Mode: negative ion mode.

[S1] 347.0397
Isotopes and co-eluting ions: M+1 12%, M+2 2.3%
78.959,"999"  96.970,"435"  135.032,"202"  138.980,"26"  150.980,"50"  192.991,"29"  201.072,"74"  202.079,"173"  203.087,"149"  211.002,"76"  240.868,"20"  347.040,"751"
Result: Putatively Inosine-5'-monophosphate (C10H13N4O8P, [M-H]-): O=c1[nH]cnc2c1ncn2C1OC(COP(=O)(O)O)C(O)C1O. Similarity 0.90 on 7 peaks. RT 5.6 min. Collision energy 30.
Peaks: m/z 78.959 O3P- metaphosphate; m/z 96.970 H2O4P- dihydrogen phosphate; m/z 135.032 C5H3N4O- (*n1cnc2c(=O)[nH]cnc21); m/z 138.980 C2H4O5P-; m/z 150.980 C3H4O5P-; m/z 192.991 C5H6O6P-; m/z 211.002 C5H8O7P- (*C1OC(COP(=O)(O)O)C(O)C1O); m/z 347.040 precursor

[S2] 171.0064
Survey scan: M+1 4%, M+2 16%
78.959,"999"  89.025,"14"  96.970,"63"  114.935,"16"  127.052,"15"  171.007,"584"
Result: The ion is C3H8O6P-. Confidence 1.00. RT 5.6 min. Collision energy 20.
Peaks: m/z 78.959 O3P-; m/z 96.970 H2O4P-; m/z 171.007 precursor

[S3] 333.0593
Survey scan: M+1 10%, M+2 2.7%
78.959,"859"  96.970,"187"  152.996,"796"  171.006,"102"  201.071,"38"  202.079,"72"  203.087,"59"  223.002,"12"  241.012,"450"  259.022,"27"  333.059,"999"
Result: Ion C9H18O11P-, likely [M-H]- of C9H19O11P; structure open. Likely class: Glycerophospholipids. Confidence 0.99. RT 5.6 min. Collision energy 40.
Possible structures for C9H19O11P [M-H]- (probability): 0.49 Glycerylphosphoinositol, O=P(O)(OCC(O)CO)OC1C(O)C(O)C(O)C(O)C1O; 0.07 O=P(O)(OCC(O)CO)OC1OC(CO)C(O)C(O)C1O; 0.03 O=P(O)(OC(CO)CO)OC1C(O)C(O)C(O)C(O)C1O (in silico); 0.41 something else
Peaks: m/z 78.959 O3P-; m/z 96.970 H2O4P-; m/z 152.996 C3H6O5P-; m/z 171.006 C3H8O6P-; m/z 241.012 C6H10O8P-; m/z 333.059 precursor

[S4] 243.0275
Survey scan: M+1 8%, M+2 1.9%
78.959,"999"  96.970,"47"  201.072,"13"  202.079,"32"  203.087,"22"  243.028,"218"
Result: Ion C6H12O8P-, likely [M-H]- of C6H13O8P; structure open. Confidence 0.99. RT 5.7 min. Collision energy 40.
Peaks: m/z 78.959 O3P-; m/z 96.970 H2O4P-; m/z 243.028 precursor

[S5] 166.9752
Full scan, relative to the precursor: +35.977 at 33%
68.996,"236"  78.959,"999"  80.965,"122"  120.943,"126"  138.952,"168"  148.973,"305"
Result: Ion C3H4O6P-, likely [M-H]- of C3H5O6P; structure open. Confidence 0.94. RT 5.7 min. Collision energy 50.
Possible structures for C3H5O6P [M-H]- (probability): 0.23 Phosphoenolpyruvate, C=C(OP(=O)(O)O)C(=O)O; 0.05 phosphono 2-oxopropanoate, CC(=O)C(=O)OP(=O)(O)O; 0.04 phosphono prop-2-eneperoxoate, C=CC(=O)OOP(=O)(O)O; 0.68 something else
Peaks: m/z 78.959 O3P-

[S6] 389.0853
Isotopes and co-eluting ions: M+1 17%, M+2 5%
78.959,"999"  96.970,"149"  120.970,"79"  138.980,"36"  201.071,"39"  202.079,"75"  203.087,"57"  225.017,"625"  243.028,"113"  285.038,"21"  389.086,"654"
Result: Ion C12H22O12P-, likely [M-H]- of C12H23O12P; structure open. Likely class: Organooxygen compounds. Confidence 0.96. RT 5.7 min. Collision energy 40.
Peaks: m/z 78.959 O3P-; m/z 96.970 H2O4P-; m/z 120.970 C2H2O4P-; m/z 225.017 C6H10O7P-; m/z 243.028 C6H12O8P-; m/z 389.086 precursor

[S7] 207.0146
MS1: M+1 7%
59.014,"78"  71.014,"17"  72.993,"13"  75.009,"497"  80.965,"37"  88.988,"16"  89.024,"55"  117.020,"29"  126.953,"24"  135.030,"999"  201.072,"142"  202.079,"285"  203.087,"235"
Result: Ion C6H7O8-, likely [M-H]- of C6H8O8; structure open. Confidence 0.95. RT 5.7 min. Collision energy 40.
Possible structures for C6H8O8 [M-H]- (probability): 0.39 3,4-dihydroxy-2-oxalooxybutanoic acid, O=C(O)C(=O)OC(C(=O)O)C(O)CO; 0.61 something else
Peaks: m/z 59.014 C2H3O2-; m/z 75.009 C2H3O3-; m/z 89.024 C3H5O3-; m/z 135.030 C4H7O5-

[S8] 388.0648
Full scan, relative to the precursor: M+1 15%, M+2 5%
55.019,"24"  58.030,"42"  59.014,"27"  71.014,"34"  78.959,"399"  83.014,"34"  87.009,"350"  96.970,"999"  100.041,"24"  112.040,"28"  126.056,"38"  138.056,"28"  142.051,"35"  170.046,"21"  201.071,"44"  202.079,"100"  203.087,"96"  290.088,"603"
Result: The ion is C11H19NO12P-. Likely class: Organooxygen compounds. Confidence 1.00. RT 5.7 min. Collision energy 40.
Peaks: m/z 58.030 C2H4NO-; m/z 78.959 O3P-; m/z 87.009 C3H3O3-; m/z 96.970 H2O4P-; m/z 290.088 C11H16NO8-

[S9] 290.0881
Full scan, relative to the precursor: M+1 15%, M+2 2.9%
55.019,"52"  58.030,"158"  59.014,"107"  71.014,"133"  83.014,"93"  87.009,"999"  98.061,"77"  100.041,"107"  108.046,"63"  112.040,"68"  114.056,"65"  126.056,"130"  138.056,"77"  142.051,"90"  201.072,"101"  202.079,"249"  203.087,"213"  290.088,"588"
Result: The ion is C11H16NO8-. Confidence 1.00. Co-elutes with S8, which gives this ion as a fragment: possibly formed in the source. RT 5.7 min. Collision energy 40.
Peaks: m/z 55.019 C3H3O-; m/z 58.030 C2H4NO-; m/z 59.014 C2H3O2-; m/z 71.014 C3H3O2-; m/z 83.014 C4H3O2-; m/z 87.009 C3H3O3-; m/z 98.061 C5H8NO-; m/z 100.041 C4H6NO2-; m/z 108.046 C6H6NO-; m/z 112.040 C5H6NO2-; m/z 114.056 C5H8NO2-; m/z 126.056 C6H8NO2-; m/z 138.056 C7H8NO2-; m/z 142.051 C6H8NO3-; m/z 290.088 precursor

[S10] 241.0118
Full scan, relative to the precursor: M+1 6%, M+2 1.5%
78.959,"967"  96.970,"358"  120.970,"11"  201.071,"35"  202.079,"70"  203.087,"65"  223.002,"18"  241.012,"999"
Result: The ion is C6H10O8P-. Confidence 1.00. RT 5.8 min. Collision energy 40.
Peaks: m/z 78.959 O3P-; m/z 96.970 H2O4P-; m/z 241.012 precursor

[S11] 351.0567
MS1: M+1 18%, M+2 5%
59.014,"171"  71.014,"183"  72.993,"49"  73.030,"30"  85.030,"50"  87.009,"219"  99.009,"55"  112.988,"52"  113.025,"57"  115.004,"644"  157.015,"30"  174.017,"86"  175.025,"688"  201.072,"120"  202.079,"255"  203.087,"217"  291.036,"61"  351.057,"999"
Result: The ion is C12H15O12-. Confidence 1.00. RT 5.9 min. Collision energy 40.
Peaks: m/z 59.014 C2H3O2-; m/z 71.014 C3H3O2-; m/z 72.993 C2HO3-; m/z 73.030 C3H5O2-; m/z 85.030 C4H5O2-; m/z 87.009 C3H3O3-; m/z 99.009 C4H3O3-; m/z 112.988 C4HO4-; m/z 113.025 C5H5O3-; m/z 115.004 C4H3O4-; m/z 157.015 C6H5O5-; m/z 174.017 C6H6O6-•; m/z 175.025 C6H7O6-; m/z 291.036 C10H11O10-; m/z 351.057 precursor

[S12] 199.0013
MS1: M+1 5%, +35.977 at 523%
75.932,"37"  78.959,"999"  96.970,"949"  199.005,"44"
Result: Ion C4H8O7P-, likely [M-H]- of C4H9O7P; structure open. Confidence 0.95. RT 5.9 min. Collision energy 30.
Possible structures for C4H9O7P [M-H]- (probability): 0.37 Erythrose 4-phosphate, O=CC(O)C(O)COP(=O)(O)O; 0.05 Erythrulose 1-phosphate, O=C(COP(=O)(O)O)C(O)CO; 0.05 Erythrose-4-phosphate, O=C(CO)C(O)COP(=O)(O)O; 0.53 something else
Peaks: m/z 78.959 O3P-; m/z 96.970 H2O4P-

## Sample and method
Instrument: Thermo Orbitrap Exploris 120
This injection: run type: pooled QC; chromatography: HILIC; Premier ZHILIC column (2.1 × 100 mm, 1.7 μm); material: Colon
Dataset: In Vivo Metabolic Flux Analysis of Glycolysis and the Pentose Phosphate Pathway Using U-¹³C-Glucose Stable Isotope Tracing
